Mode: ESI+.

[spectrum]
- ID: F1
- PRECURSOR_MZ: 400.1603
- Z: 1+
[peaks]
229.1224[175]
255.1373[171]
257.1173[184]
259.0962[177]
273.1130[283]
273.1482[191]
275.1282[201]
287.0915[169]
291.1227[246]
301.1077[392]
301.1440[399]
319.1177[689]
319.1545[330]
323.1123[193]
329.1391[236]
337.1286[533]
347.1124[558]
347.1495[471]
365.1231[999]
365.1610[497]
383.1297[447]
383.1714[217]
Ion C18H26NO9+, likely [M+NH4]+ of C18H22O9; structure open. Confidence 0.98. Eluted at 4.3 min.
Peak formulas, by exact mass: 365.1231 C18H21O8+ | 347.1124 C18H19O7+ | 337.1286 C17H21O7+ | 323.1123 C16H19O7+ | 319.1177 C17H19O6+ | 301.1077 C17H17O5+ | 291.1227 C16H19O5+ | 287.0915 C16H15O5+ | 275.1282 C16H19O4+ | 273.1482 C17H21O3+ | 273.1130 C16H17O4+ | 259.0962 C15H15O4+ | 257.1173 C16H17O3+ | 255.1373 C17H19O2+ | 229.1224 C15H17O2+

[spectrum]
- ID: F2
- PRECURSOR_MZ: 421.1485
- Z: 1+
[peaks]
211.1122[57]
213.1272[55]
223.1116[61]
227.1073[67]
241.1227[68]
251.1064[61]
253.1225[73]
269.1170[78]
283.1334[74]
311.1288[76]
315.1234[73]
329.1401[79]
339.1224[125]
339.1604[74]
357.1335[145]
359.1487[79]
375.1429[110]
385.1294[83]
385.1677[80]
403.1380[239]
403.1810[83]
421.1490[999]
Ion formula C21H25O9+; adduct and structure open. Confidence 0.92. Eluted at 4.3 min.
Peak formulas, by exact mass: 421.1490 C21H25O9+ (precursor) | 403.1380 C21H23O8+ | 385.1294 C21H21O7+ | 359.1487 C20H23O6+ | 357.1335 C20H21O6+ | 339.1224 C20H19O5+ | 315.1234 C18H19O5+ | 311.1288 C19H19O4+ | 283.1334 C18H19O3+ | 269.1170 C17H17O3+ | 253.1225 C17H17O2+ | 251.1064 C17H15O2+ | 241.1227 C16H17O2+ | 227.1073 C15H15O2+ | 223.1116 C16H15O+ | 213.1272 C15H17O+ | 211.1122 C15H15O+

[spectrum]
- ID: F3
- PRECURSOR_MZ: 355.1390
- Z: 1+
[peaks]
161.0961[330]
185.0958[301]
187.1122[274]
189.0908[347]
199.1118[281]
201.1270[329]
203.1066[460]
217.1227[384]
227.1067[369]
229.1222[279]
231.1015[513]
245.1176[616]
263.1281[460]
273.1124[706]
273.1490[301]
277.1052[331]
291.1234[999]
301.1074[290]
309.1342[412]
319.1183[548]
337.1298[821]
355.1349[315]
Ion C17H23O8+, likely [M+H]+ of C17H22O8; structure open. Confidence 0.94. Eluted at 4.4 min.
Peak formulas, by exact mass: 355.1349 C17H23O8+ (precursor) | 319.1183 C17H19O6+ | 309.1342 C16H21O6+ | 301.1074 C17H17O5+ | 291.1234 C16H19O5+ | 273.1124 C16H17O4+ | 263.1281 C15H19O4+ | 245.1176 C15H17O3+ | 231.1015 C14H15O3+ | 229.1222 C15H17O2+ | 227.1067 C15H15O2+ | 217.1227 C14H17O2+ | 203.1066 C13H15O2+ | 201.1270 C14H17O+ | 199.1118 C14H15O+ | 189.0908 C12H13O2+ | 187.1122 C13H15O+ | 185.0958 C13H13O+ | 161.0961 C11H13O+

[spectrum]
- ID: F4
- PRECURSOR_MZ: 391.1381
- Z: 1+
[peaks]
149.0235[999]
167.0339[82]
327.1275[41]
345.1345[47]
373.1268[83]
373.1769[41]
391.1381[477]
Ion formula probably C20H23O8+. Another ion of the same compound would help confirm this. Confidence 0.86. Eluted at 4.4 min.
Peak formulas, by exact mass: 391.1381 C20H23O8+ (precursor) | 167.0339 C8H7O4+ | 149.0235 C8H5O3+

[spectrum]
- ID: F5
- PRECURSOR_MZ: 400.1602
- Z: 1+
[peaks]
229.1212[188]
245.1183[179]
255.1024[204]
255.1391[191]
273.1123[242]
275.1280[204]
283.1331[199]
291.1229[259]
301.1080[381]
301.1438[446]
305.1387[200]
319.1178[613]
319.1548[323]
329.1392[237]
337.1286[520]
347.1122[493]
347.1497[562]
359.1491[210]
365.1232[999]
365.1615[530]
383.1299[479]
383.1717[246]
Ion C18H26NO9+, likely [M+NH4]+ of C18H22O9; structure open. Confidence 0.98. Eluted at 4.4 min.
Peak formulas, by exact mass: 365.1232 C18H21O8+ | 347.1122 C18H19O7+ | 337.1286 C17H21O7+ | 319.1178 C17H19O6+ | 305.1387 C17H21O5+ | 301.1080 C17H17O5+ | 291.1229 C16H19O5+ | 275.1280 C16H19O4+ | 273.1123 C16H17O4+ | 255.1024 C16H15O3+ | 245.1183 C15H17O3+

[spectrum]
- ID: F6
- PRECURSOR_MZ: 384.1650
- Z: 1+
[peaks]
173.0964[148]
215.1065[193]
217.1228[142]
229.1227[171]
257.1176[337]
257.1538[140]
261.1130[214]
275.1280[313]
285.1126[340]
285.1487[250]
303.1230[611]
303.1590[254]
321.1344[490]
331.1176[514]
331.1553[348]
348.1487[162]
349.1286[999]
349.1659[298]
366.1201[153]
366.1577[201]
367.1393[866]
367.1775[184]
Ion formula C18H26NO8+; adduct and structure open. Confidence 1.00. Eluted at 4.5 min.
Peak formulas, by exact mass: 367.1393 C18H23O8+ | 349.1286 C18H21O7+ | 331.1176 C18H19O6+ | 321.1344 C17H21O6+ | 303.1230 C17H19O5+ | 285.1126 C17H17O4+ | 275.1280 C16H19O4+ | 261.1130 C15H17O4+ | 257.1538 C17H21O2+ | 257.1176 C16H17O3+ | 229.1227 C15H17O2+ | 217.1228 C14H17O2+ | 215.1065 C14H15O2+ | 173.0964 C12H13O+

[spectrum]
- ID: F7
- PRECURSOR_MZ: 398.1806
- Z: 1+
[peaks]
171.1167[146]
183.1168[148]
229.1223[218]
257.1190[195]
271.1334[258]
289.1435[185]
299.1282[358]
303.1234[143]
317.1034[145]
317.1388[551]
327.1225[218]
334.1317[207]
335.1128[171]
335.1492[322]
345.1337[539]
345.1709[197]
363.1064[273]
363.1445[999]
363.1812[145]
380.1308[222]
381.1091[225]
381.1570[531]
Ion C19H28NO8+, likely [M+NH4]+ of C19H24O8; structure open. Confidence 0.94. Eluted at 4.5 min.
Peak formulas, by exact mass: 363.1445 C19H23O7+ | 345.1337 C19H21O6+ | 335.1492 C18H23O6+ | 335.1128 C17H19O7+ | 327.1225 C19H19O5+ | 317.1388 C18H21O5+ | 303.1234 C17H19O5+ | 299.1282 C18H19O4+ | 289.1435 C17H21O4+ | 271.1334 C17H19O3+ | 229.1223 C15H17O2+ | 183.1168 C14H15+ | 171.1167 C13H15+

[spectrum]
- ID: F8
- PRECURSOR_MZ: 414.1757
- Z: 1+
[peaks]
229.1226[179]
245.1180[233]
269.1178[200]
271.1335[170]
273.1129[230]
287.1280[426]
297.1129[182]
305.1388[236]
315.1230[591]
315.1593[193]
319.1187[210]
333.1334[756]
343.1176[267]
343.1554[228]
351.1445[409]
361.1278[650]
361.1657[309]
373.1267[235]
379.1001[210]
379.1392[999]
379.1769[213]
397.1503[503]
Ion C19H28NO9+, likely [M+NH4]+ of C19H24O9; structure open. Confidence 0.98. Eluted at 4.5 min.
Peak formulas, by exact mass: 397.1503 C19H25O9+ | 379.1392 C19H23O8+ | 361.1278 C19H21O7+ | 351.1445 C18H23O7+ | 343.1176 C19H19O6+ | 333.1334 C18H21O6+ | 319.1187 C17H19O6+ | 315.1230 C18H19O5+ | 305.1388 C17H21O5+ | 297.1129 C18H17O4+ | 287.1280 C17H19O4+ | 273.1129 C16H17O4+ | 271.1335 C17H19O3+ | 269.1178 C17H17O3+ | 245.1180 C15H17O3+ | 229.1226 C15H17O2+

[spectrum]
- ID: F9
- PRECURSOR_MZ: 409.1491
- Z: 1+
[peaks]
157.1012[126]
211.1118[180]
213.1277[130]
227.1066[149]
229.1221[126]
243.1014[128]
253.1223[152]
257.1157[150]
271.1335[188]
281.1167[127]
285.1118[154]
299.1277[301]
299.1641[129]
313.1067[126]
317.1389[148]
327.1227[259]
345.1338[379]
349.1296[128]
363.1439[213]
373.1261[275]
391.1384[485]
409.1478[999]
Ion formula C20H25O9+; adduct and structure open. Confidence 1.00. Eluted at 4.5 min.
Peak formulas, by exact mass: 409.1478 C20H25O9+ (precursor) | 391.1384 C20H23O8+ | 363.1439 C19H23O7+ | 345.1338 C19H21O6+ | 327.1227 C19H19O5+ | 317.1389 C18H21O5+ | 313.1067 C18H17O5+ | 299.1277 C18H19O4+ | 285.1118 C17H17O4+ | 281.1167 C18H17O3+ | 271.1335 C17H19O3+ | 253.1223 C17H17O2+ | 243.1014 C15H15O3+ | 229.1221 C15H17O2+ | 227.1066 C15H15O2+ | 213.1277 C15H17O+ | 211.1118 C15H15O+ | 157.1012 C12H13+

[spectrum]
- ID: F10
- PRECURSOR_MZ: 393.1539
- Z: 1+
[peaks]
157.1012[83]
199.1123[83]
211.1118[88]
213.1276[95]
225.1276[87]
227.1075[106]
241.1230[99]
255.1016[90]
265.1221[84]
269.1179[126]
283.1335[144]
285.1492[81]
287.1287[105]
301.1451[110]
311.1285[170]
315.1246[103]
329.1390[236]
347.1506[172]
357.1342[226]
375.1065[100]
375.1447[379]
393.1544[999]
Ion formula C20H25O8+; adduct and structure open. Confidence 1.00. Eluted at 4.5 min.
Peak formulas, by exact mass: 393.1544 C20H25O8+ (precursor) | 375.1447 C20H23O7+ | 357.1342 C20H21O6+ | 329.1390 C19H21O5+ | 311.1285 C19H19O4+ | 287.1287 C17H19O4+ | 285.1492 C18H21O3+ | 283.1335 C18H19O3+ | 269.1179 C17H17O3+ | 265.1221 C18H17O2+ | 255.1016 C16H15O3+ | 241.1230 C16H17O2+ | 227.1075 C15H15O2+ | 225.1276 C16H17O+ | 213.1276 C15H17O+ | 211.1118 C15H15O+ | 199.1123 C14H15O+ | 157.1012 C12H13+

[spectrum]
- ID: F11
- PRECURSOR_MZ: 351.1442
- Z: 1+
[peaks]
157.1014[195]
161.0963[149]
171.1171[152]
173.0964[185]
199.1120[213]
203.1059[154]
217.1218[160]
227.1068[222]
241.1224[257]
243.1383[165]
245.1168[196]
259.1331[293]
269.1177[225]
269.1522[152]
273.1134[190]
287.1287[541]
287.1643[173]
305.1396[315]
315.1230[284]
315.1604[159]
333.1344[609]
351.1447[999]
Ion C18H23O7+, likely [M+H]+ of C18H22O7; structure open. Confidence 0.92. Eluted at 4.6 min.
Peak formulas, by exact mass: 351.1447 C18H23O7+ (precursor) | 333.1344 C18H21O6+ | 315.1230 C18H19O5+ | 287.1287 C17H19O4+ | 269.1177 C17H17O3+ | 259.1331 C16H19O3+ | 245.1168 C15H17O3+ | 243.1383 C16H19O2+ | 241.1224 C16H17O2+ | 227.1068 C15H15O2+ | 217.1218 C14H17O2+ | 203.1059 C13H15O2+ | 199.1120 C14H15O+ | 173.0964 C12H13O+ | 171.1171 C13H15+ | 161.0963 C11H13O+ | 157.1014 C12H13+
Candidates for C18H22O7 [M+H]+, with the chance of each: CC(O)C1OC(=O)C=C2C3(C)C(O)CCC4(C)C(=O)OC(C43)C3OC213 7% | CC1C(=O)OC2CC34C5CC(C(C)(C)C)C3C(=O)OC4(C(=O)O5)C21O 3% | something else 90%

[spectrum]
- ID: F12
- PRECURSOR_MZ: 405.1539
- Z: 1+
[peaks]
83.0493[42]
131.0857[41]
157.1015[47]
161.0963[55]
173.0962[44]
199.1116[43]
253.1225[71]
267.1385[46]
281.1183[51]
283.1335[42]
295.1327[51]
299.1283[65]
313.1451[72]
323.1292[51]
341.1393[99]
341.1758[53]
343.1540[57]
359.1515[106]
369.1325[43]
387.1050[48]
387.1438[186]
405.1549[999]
Ion formula C21H25O8+; adduct and structure open. Confidence 1.00. Eluted at 4.6 min.
Peak formulas, by exact mass: 405.1549 C21H25O8+ (precursor) | 387.1438 C21H23O7+ | 369.1325 C21H21O6+ | 343.1540 C20H23O5+ | 341.1393 C20H21O5+ | 299.1283 C18H19O4+ | 295.1327 C19H19O3+ | 283.1335 C18H19O3+ | 281.1183 C18H17O3+ | 267.1385 C18H19O2+ | 253.1225 C17H17O2+ | 199.1116 C14H15O+ | 173.0962 C12H13O+ | 161.0963 C11H13O+ | 157.1015 C12H13+ | 131.0857 C10H11+ | 83.0493 C5H7O+

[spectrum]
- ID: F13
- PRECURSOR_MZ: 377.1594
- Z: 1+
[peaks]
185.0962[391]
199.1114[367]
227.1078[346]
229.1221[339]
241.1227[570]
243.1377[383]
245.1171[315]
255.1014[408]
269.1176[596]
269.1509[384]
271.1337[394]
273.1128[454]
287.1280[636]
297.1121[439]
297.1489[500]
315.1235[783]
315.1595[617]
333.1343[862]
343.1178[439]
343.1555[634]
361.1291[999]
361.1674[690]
Ion formula C20H25O7+; adduct and structure open. Confidence 0.96. Eluted at 4.7 min.
Peak formulas, by exact mass: 361.1291 C19H21O7+ | 343.1178 C19H19O6+ | 333.1343 C18H21O6+ | 315.1595 C19H23O4+ | 315.1235 C18H19O5+ | 297.1489 C19H21O3+ | 297.1121 C18H17O4+ | 287.1280 C17H19O4+ | 273.1128 C16H17O4+ | 271.1337 C17H19O3+ | 269.1176 C17H17O3+ | 255.1014 C16H15O3+ | 245.1171 C15H17O3+ | 243.1377 C16H19O2+ | 241.1227 C16H17O2+ | 229.1221 C15H17O2+ | 199.1114 C14H15O+ | 185.0962 C13H13O+

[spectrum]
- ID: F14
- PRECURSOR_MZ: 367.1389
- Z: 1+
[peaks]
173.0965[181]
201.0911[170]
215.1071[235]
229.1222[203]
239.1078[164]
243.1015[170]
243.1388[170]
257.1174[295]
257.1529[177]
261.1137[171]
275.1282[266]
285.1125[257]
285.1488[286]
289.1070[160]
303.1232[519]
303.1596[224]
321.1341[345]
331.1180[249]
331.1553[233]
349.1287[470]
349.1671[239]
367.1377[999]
Ion C18H23O8+, likely [M+H]+ of C18H22O8; structure open. Confidence 0.89. Eluted at 4.7 min.
Peak formulas, by exact mass: 367.1377 C18H23O8+ (precursor) | 349.1287 C18H21O7+ | 331.1180 C18H19O6+ | 321.1341 C17H21O6+ | 303.1232 C17H19O5+ | 289.1070 C16H17O5+ | 285.1125 C17H17O4+ | 275.1282 C16H19O4+ | 257.1174 C16H17O3+ | 243.1388 C16H19O2+ | 243.1015 C15H15O3+ | 229.1222 C15H17O2+ | 215.1071 C14H15O2+ | 201.0911 C13H13O2+ | 173.0965 C12H13O+

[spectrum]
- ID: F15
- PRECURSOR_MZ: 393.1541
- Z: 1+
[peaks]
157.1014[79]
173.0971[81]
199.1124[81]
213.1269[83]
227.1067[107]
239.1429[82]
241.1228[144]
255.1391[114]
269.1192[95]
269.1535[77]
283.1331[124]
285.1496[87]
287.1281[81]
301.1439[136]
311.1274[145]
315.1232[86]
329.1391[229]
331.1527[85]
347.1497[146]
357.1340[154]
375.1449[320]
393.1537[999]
Ion formula C20H25O8+; adduct and structure open. Confidence 1.00. Eluted at 4.8 min.
Peak formulas, by exact mass: 393.1537 C20H25O8+ (precursor) | 375.1449 C20H23O7+ | 357.1340 C20H21O6+ | 347.1497 C19H23O6+ | 329.1391 C19H21O5+ | 315.1232 C18H19O5+ | 311.1274 C19H19O4+ | 301.1439 C18H21O4+ | 287.1281 C17H19O4+ | 285.1496 C18H21O3+ | 283.1331 C18H19O3+ | 269.1535 C18H21O2+ | 241.1228 C16H17O2+ | 239.1429 C17H19O+ | 227.1067 C15H15O2+ | 213.1269 C15H17O+ | 199.1124 C14H15O+ | 173.0971 C12H13O+ | 157.1014 C12H13+

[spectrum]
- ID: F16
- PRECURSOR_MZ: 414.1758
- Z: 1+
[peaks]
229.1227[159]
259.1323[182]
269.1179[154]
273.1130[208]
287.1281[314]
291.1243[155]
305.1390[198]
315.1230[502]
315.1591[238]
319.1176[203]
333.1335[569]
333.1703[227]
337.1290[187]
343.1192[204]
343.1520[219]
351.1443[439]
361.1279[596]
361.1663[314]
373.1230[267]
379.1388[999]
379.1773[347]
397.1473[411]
Ion C19H28NO9+, likely [M+NH4]+ of C19H24O9; structure open. Confidence 0.96. Eluted at 4.8 min.
Peak formulas, by exact mass: 379.1388 C19H23O8+ | 361.1279 C19H21O7+ | 351.1443 C18H23O7+ | 337.1290 C17H21O7+ | 333.1335 C18H21O6+ | 319.1176 C17H19O6+ | 315.1230 C18H19O5+ | 305.1390 C17H21O5+ | 287.1281 C17H19O4+ | 273.1130 C16H17O4+ | 269.1179 C17H17O3+ | 259.1323 C16H19O3+ | 229.1227 C15H17O2+

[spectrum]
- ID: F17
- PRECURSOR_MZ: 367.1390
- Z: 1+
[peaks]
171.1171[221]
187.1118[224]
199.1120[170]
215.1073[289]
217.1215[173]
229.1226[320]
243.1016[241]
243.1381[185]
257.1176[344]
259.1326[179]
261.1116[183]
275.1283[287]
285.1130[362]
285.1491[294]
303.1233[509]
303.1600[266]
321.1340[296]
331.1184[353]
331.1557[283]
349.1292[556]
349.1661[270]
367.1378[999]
Ion C18H23O8+, likely [M+H]+ of C18H22O8; structure open. Confidence 0.88. Eluted at 4.8 min.
Peak formulas, by exact mass: 367.1378 C18H23O8+ (precursor) | 349.1292 C18H21O7+ | 331.1184 C18H19O6+ | 321.1340 C17H21O6+ | 303.1233 C17H19O5+ | 285.1130 C17H17O4+ | 275.1283 C16H19O4+ | 261.1116 C15H17O4+ | 259.1326 C16H19O3+ | 257.1176 C16H17O3+ | 243.1381 C16H19O2+ | 243.1016 C15H15O3+ | 229.1226 C15H17O2+ | 217.1215 C14H17O2+ | 215.1073 C14H15O2+ | 199.1120 C14H15O+ | 187.1118 C13H15O+ | 171.1171 C13H15+

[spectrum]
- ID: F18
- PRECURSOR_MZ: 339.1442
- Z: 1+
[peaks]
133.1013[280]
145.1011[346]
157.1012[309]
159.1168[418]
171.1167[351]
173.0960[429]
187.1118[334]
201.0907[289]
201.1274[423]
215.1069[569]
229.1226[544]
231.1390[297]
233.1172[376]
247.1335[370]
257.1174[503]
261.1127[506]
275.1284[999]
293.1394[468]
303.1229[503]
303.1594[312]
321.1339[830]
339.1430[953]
Ion C17H23O7+, likely [M+H]+ of C17H22O7; structure open. Confidence 0.97. Eluted at 4.8 min.
Peak formulas, by exact mass: 339.1430 C17H23O7+ (precursor) | 321.1339 C17H21O6+ | 303.1229 C17H19O5+ | 293.1394 C16H21O5+ | 275.1284 C16H19O4+ | 261.1127 C15H17O4+ | 257.1174 C16H17O3+ | 247.1335 C15H19O3+ | 233.1172 C14H17O3+ | 231.1390 C15H19O2+ | 229.1226 C15H17O2+ | 215.1069 C14H15O2+ | 201.1274 C14H17O+ | 201.0907 C13H13O2+ | 187.1118 C13H15O+ | 173.0960 C12H13O+ | 171.1167 C13H15+ | 159.1168 C12H15+ | 157.1012 C12H13+ | 145.1011 C11H13+ | 133.1013 C10H13+

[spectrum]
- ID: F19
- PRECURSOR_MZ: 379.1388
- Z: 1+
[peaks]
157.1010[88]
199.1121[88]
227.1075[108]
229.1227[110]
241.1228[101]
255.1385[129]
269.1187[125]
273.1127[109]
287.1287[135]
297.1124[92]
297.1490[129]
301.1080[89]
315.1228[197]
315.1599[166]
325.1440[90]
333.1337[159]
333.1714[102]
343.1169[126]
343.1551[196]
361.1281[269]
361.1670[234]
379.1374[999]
Ion formula C19H23O8+; adduct and structure open. Confidence 0.98. Eluted at 4.9 min.
Peak formulas, by exact mass: 379.1374 C19H23O8+ (precursor) | 361.1281 C19H21O7+ | 343.1169 C19H19O6+ | 333.1337 C18H21O6+ | 315.1228 C18H19O5+ | 301.1080 C17H17O5+ | 297.1124 C18H17O4+ | 287.1287 C17H19O4+ | 273.1127 C16H17O4+ | 255.1385 C17H19O2+ | 241.1228 C16H17O2+ | 229.1227 C15H17O2+ | 227.1075 C15H15O2+ | 199.1121 C14H15O+ | 157.1010 C12H13+

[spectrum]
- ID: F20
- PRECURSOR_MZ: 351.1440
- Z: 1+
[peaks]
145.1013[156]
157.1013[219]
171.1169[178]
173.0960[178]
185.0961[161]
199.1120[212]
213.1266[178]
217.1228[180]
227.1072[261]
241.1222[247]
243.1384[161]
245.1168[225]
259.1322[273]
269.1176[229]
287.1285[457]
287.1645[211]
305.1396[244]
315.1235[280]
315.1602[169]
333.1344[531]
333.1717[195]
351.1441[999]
Ion formula C18H23O7+; adduct and structure open. Confidence 1.00. Eluted at 4.9 min.
Peak formulas, by exact mass: 351.1441 C18H23O7+ (precursor) | 333.1344 C18H21O6+ | 315.1235 C18H19O5+ | 287.1285 C17H19O4+ | 269.1176 C17H17O3+ | 259.1322 C16H19O3+ | 245.1168 C15H17O3+ | 243.1384 C16H19O2+ | 241.1222 C16H17O2+ | 227.1072 C15H15O2+ | 217.1228 C14H17O2+ | 213.1266 C15H17O+ | 199.1120 C14H15O+ | 185.0961 C13H13O+ | 173.0960 C12H13O+ | 171.1169 C13H15+ | 157.1013 C12H13+ | 145.1013 C11H13+

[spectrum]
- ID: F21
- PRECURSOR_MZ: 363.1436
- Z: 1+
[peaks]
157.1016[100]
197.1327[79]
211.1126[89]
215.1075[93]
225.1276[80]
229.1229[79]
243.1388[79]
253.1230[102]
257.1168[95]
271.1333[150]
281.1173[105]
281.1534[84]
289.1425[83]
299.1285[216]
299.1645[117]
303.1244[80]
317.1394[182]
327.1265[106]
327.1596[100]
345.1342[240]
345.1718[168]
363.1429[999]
Ion formula C19H23O7+; adduct and structure open. May be an in-source fragment. Confidence 0.99. Eluted at 4.9 min.
Peak formulas, by exact mass: 363.1429 C19H23O7+ (precursor) | 345.1342 C19H21O6+ | 317.1394 C18H21O5+ | 299.1285 C18H19O4+ | 281.1173 C18H17O3+ | 271.1333 C17H19O3+ | 257.1168 C16H17O3+ | 253.1230 C17H17O2+ | 243.1388 C16H19O2+ | 229.1229 C15H17O2+ | 225.1276 C16H17O+ | 215.1075 C14H15O2+ | 211.1126 C15H15O+ | 197.1327 C15H17+ | 157.1016 C12H13+

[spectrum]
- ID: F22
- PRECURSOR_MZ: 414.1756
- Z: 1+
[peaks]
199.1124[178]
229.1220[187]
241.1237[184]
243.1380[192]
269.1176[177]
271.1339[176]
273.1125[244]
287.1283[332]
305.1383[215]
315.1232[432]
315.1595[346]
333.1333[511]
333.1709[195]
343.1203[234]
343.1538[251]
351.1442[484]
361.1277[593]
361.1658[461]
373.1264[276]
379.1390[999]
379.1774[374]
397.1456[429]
Ion C19H28NO9+, likely [M+NH4]+ of C19H24O9; structure open. Confidence 0.96. Eluted at 4.9 min.
Peak formulas, by exact mass: 379.1390 C19H23O8+ | 361.1277 C19H21O7+ | 351.1442 C18H23O7+ | 333.1333 C18H21O6+ | 315.1232 C18H19O5+ | 305.1383 C17H21O5+ | 287.1283 C17H19O4+ | 273.1125 C16H17O4+ | 271.1339 C17H19O3+ | 269.1176 C17H17O3+ | 243.1380 C16H19O2+ | 229.1220 C15H17O2+ | 199.1124 C14H15O+

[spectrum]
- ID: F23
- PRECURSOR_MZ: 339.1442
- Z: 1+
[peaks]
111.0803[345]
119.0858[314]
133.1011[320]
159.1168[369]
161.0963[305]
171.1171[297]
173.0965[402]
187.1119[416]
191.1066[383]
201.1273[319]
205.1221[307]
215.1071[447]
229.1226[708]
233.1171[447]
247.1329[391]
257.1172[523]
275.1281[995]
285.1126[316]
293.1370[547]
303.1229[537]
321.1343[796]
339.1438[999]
Ion formula C17H23O7+; adduct and structure open. Confidence 1.00. Eluted at 4.9 min.
Peak formulas, by exact mass: 339.1438 C17H23O7+ (precursor) | 321.1343 C17H21O6+ | 303.1229 C17H19O5+ | 285.1126 C17H17O4+ | 275.1281 C16H19O4+ | 257.1172 C16H17O3+ | 247.1329 C15H19O3+ | 233.1171 C14H17O3+ | 229.1226 C15H17O2+ | 215.1071 C14H15O2+ | 205.1221 C13H17O2+ | 201.1273 C14H17O+ | 191.1066 C12H15O2+ | 187.1119 C13H15O+ | 173.0965 C12H13O+ | 171.1171 C13H15+ | 161.0963 C11H13O+ | 159.1168 C12H15+ | 133.1011 C10H13+ | 119.0858 C9H11+ | 111.0803 C7H11O+

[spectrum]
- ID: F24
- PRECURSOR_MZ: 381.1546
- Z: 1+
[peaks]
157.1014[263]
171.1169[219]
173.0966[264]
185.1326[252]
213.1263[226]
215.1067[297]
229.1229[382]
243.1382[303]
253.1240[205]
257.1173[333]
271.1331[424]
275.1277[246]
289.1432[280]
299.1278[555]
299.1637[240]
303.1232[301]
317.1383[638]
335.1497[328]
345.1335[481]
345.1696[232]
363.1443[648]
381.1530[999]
Ion formula C19H25O8+; adduct and structure open. Confidence 1.00. Eluted at 5.0 min.
Peak formulas, by exact mass: 381.1530 C19H25O8+ (precursor) | 363.1443 C19H23O7+ | 345.1335 C19H21O6+ | 335.1497 C18H23O6+ | 317.1383 C18H21O5+ | 303.1232 C17H19O5+ | 299.1278 C18H19O4+ | 289.1432 C17H21O4+ | 275.1277 C16H19O4+ | 271.1331 C17H19O3+ | 257.1173 C16H17O3+ | 243.1382 C16H19O2+ | 229.1229 C15H17O2+ | 215.1067 C14H15O2+ | 185.1326 C14H17+ | 173.0966 C12H13O+ | 171.1169 C13H15+ | 157.1014 C12H13+

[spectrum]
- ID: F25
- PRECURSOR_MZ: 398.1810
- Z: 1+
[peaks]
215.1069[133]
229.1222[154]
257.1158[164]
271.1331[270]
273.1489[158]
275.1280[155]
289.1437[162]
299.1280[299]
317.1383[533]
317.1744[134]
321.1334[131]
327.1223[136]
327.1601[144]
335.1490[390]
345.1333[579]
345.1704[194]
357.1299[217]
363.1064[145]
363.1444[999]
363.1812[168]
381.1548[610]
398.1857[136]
Ion formula C19H28NO8+; adduct and structure open. Confidence 1.00. Eluted at 5.0 min.
Peak formulas, by exact mass: 398.1857 C19H28NO8+ (precursor) | 381.1548 C19H25O8+ | 363.1444 C19H23O7+ | 345.1333 C19H21O6+ | 335.1490 C18H23O6+ | 327.1223 C19H19O5+ | 321.1334 C17H21O6+ | 317.1383 C18H21O5+ | 299.1280 C18H19O4+ | 289.1437 C17H21O4+ | 275.1280 C16H19O4+ | 273.1489 C17H21O3+ | 271.1331 C17H19O3+ | 229.1222 C15H17O2+ | 215.1069 C14H15O2+

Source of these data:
Source given for the study: environmental samples
Instrument: Q Exactive
Run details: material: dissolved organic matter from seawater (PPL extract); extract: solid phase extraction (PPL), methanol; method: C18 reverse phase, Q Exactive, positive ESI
Dataset: Lab ETNP 2017 and 2018
